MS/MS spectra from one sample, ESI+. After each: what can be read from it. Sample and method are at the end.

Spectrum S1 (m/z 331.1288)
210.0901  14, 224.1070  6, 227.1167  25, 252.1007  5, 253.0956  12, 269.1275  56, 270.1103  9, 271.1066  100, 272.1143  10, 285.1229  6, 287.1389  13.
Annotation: Peaks explained: 271.1066 C15H15N2O3+, 269.1275 C16H17N2O2+, 227.1167 C14H15N2O+, 210.0901 C14H12NO+. C17H19N2O5+; most likely C17H18N2O5 as [M+H]+. No structure assigned. (p = 0.94). Eluted at 43.3 min.

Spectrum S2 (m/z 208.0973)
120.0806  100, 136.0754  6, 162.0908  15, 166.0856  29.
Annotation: Neutral losses: C2H2O (ketene) to 166.0856. Characteristic ions: 120.0806 phenylalanine immonium. Level 2: N-acetylphenylalanine | C11H13NO3 | [M+H]+ | CC(=O)NC(Cc1ccccc1)C(=O)O A positional isomer or stereoisomer could give the same spectrum. (Organic acids and derivatives > Carboxylic acids and derivatives). Eluted at 43.3 min.

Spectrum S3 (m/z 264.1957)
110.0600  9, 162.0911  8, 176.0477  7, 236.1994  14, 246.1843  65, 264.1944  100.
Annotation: Assigned ions: 246.1843 C16H24NO+, 236.1994 C15H26NO+, 162.0911 C10H12NO+, 110.0600 C6H8NO+. C16H26NO2+; most likely C16H25NO2 as [M+H]+. No structure assigned. (p = 0.90). Eluted at 43.3 min.

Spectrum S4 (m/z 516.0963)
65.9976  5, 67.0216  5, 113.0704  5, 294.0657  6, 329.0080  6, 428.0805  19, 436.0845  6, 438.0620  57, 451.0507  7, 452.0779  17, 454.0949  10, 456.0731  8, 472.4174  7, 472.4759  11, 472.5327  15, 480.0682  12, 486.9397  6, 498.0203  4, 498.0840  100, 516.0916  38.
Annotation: Main product ions: 498.0840 C23H10F2N9O3+, 454.0949 C22H10F2N9O+. Precursor ion composition C23H12F2N9O4+; no structure assigned. Eluted at 43.3 min.

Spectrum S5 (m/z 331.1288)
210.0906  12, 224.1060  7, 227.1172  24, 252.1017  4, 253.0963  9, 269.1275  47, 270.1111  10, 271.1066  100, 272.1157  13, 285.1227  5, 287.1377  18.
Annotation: Peaks explained: 287.1377 C16H19N2O3+, 271.1066 C15H15N2O3+, 269.1275 C16H17N2O2+, 227.1172 C14H15N2O+. C17H19N2O5+; most likely C17H18N2O5 as [M+H]+. No structure assigned. (p = 0.94). Eluted at 43.3 min.

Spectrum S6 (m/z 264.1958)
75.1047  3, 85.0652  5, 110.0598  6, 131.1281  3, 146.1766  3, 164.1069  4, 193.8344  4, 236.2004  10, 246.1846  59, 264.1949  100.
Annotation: Assigned ions: 246.1846 C16H24NO+, 236.2004 C15H26NO+, 164.1069 C10H14NO+, 110.0598 C6H8NO+, 85.0652 C5H9O+. C16H26NO2+; most likely C16H25NO2 as [M+H]+. No structure assigned. (p = 0.88). Eluted at 43.3 min.

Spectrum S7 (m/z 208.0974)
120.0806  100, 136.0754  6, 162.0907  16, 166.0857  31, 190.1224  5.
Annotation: Fragment formulas: 166.0857 C9H12NO2+, 120.0806 C8H10N+. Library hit: N-acetylphenylalanine; C11H13NO3; [M+H]+; CC(=O)NC(Cc1ccccc1)C(=O)O. Belongs to Organic acids and derivatives / Carboxylic acids and derivatives. Eluted at 43.3 min.

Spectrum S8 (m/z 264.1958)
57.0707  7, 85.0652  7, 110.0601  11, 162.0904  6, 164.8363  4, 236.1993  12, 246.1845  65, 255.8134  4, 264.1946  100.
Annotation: Fragment formulas: 246.1845 C16H24NO+, 236.1993 C15H26NO+, 162.0904 C10H12NO+, 110.0601 C6H8NO+, 85.0652 C5H9O+, 57.0707 C4H9+. C16H26NO2+; most likely C16H25NO2 as [M+H]+. No structure assigned. (p = 0.88). Eluted at 43.4 min.

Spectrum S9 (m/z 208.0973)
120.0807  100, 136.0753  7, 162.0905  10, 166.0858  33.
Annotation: Neutral losses: C2H2O (ketene) to 166.0858, CH2O2 (formic acid (or H2O + CO)) to 162.0905. Diagnostic: 120.0807 phenylalanine immonium. Level 2: N-acetylphenylalanine | C11H13NO3 | [M+H]+ | CC(=O)NC(Cc1ccccc1)C(=O)O. Compound class: Carboxylic acids and derivatives. Eluted at 43.4 min.

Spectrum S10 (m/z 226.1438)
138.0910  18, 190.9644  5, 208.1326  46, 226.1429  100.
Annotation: Fragment formulas: 208.1326 C12H18NO2+, 138.0910 C8H12NO+. C12H20NO3+; most likely C12H19NO3 as [M+H]+. No structure assigned. (p = 0.91). Eluted at 43.4 min.

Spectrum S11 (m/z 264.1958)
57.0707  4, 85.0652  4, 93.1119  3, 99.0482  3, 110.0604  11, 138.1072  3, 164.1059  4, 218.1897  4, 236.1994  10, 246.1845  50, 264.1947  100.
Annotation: C16H26NO2+; most likely C16H25NO2 as [M+H]+. No structure assigned. (p = 0.83). Eluted at 43.4 min.
Structure candidates for C16H25NO2 [M+H]+, most likely first: CC(=CC(=O)CC(C)C)CCCC1=CCN(C)C1=O (in silico), p=0.14 | 3-undec-10-enoyl-3,4-dihydro-1H-pyridin-2-one, C=CCCCCCCCCC(=O)C1CC=CNC1=O, p=0.04 | none of these, p=0.82

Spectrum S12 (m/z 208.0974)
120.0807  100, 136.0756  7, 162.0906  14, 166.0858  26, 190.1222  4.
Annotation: Fragments: 166.0858 C9H12NO2+, 120.0807 C8H10N+. N-acetylphenylalanine, C11H13NO3, [M+H]+, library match (level 2). SMILES C(Cc1ccccc1)(NC(C)=O)C(=O)O. (Organic acids and derivatives / Carboxylic acids and derivatives). Eluted at 43.4 min.

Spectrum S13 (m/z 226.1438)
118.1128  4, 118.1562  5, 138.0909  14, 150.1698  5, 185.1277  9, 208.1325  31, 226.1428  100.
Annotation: Fragment formulas: 208.1325 C12H18NO2+, 138.0909 C8H12NO+. C12H20NO3+; most likely C12H19NO3 as [M+H]+. No structure assigned. (p = 0.93). Eluted at 43.4 min.

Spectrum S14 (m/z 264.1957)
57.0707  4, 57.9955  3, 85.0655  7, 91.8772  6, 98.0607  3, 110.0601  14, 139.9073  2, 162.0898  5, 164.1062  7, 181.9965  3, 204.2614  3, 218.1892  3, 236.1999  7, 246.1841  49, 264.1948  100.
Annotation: Assigned ions: 246.1841 C16H24NO+, 110.0601 C6H8NO+. C16H26NO2+; most likely C16H25NO2 as [M+H]+. No structure assigned. (p = 0.83). Eluted at 43.5 min.
Structure candidates for C16H25NO2 [M+H]+, most likely first: CC(=CC(=O)CC(C)C)CCCC1=CCN(C)C1=O (in silico), p=0.14 | 3-undec-10-enoyl-3,4-dihydro-1H-pyridin-2-one, C=CCCCCCCCCC(=O)C1CC=CNC1=O, p=0.04 | none of these, p=0.82

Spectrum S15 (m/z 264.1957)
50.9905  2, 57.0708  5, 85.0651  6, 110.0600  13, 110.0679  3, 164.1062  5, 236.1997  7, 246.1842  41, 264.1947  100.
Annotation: Peaks explained: 246.1842 C16H24NO+, 236.1997 C15H26NO+, 110.0600 C6H8NO+, 85.0651 C5H9O+. C16H26NO2+; most likely C16H25NO2 as [M+H]+. No structure assigned. (p = 0.83). Eluted at 43.5 min.
Structure candidates for C16H25NO2 [M+H]+, most likely first: CC(=CC(=O)CC(C)C)CCCC1=CCN(C)C1=O (in silico), p=0.14 | 3-undec-10-enoyl-3,4-dihydro-1H-pyridin-2-one, C=CCCCCCCCCC(=O)C1CC=CNC1=O, p=0.04 | none of these, p=0.82

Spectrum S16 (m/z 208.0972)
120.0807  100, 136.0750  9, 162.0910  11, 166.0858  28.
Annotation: The precursor loses C2H2O (ketene) to 166.0858, CH2O2 (formic acid (or H2O + CO)) to 162.0910. Marker ions: 120.0807 phenylalanine immonium. C11H13NO3, seen as [M+H]+. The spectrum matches N-acetylphenylalanine, CC(=O)NC(Cc1ccccc1)C(=O)O (MSI level 2). Class: Organic acids and derivatives / Carboxylic acids and derivatives. Eluted at 43.5 min.

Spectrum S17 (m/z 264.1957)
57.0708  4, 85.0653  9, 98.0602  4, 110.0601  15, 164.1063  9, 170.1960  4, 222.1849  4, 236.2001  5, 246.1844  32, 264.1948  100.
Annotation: Fragments: 246.1844 C16H24NO+, 110.0601 C6H8NO+, 85.0653 C5H9O+. C16H26NO2+; most likely C16H25NO2 as [M+H]+. No structure assigned. (p = 0.84). Eluted at 43.5 min.
Structure candidates for C16H25NO2 [M+H]+, most likely first: CC(=CC(=O)CC(C)C)CCCC1=CCN(C)C1=O (in silico), p=0.14 | 3-undec-10-enoyl-3,4-dihydro-1H-pyridin-2-one, C=CCCCCCCCCC(=O)C1CC=CNC1=O, p=0.04 | none of these, p=0.82

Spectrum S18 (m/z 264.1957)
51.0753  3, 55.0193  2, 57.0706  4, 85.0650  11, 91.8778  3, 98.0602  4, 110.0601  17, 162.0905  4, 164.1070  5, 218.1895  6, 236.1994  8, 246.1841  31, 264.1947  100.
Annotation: Main product ions: 246.1841 C16H24NO+, 110.0601 C6H8NO+. C16H26NO2+; most likely C16H25NO2 as [M+H]+. No structure assigned. (p = 0.84). Eluted at 43.5 min.
Structure candidates for C16H25NO2 [M+H]+, most likely first: CC(=CC(=O)CC(C)C)CCCC1=CCN(C)C1=O (in silico), p=0.14 | 3-undec-10-enoyl-3,4-dihydro-1H-pyridin-2-one, C=CCCCCCCCCC(=O)C1CC=CNC1=O, p=0.04 | none of these, p=0.82

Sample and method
Sample origin: Streptomyces coelicolor
Instrument: Diones UltiMate 3000
Preparation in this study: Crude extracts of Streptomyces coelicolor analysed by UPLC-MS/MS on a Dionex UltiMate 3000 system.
Dataset: Streptomyces data August 2019
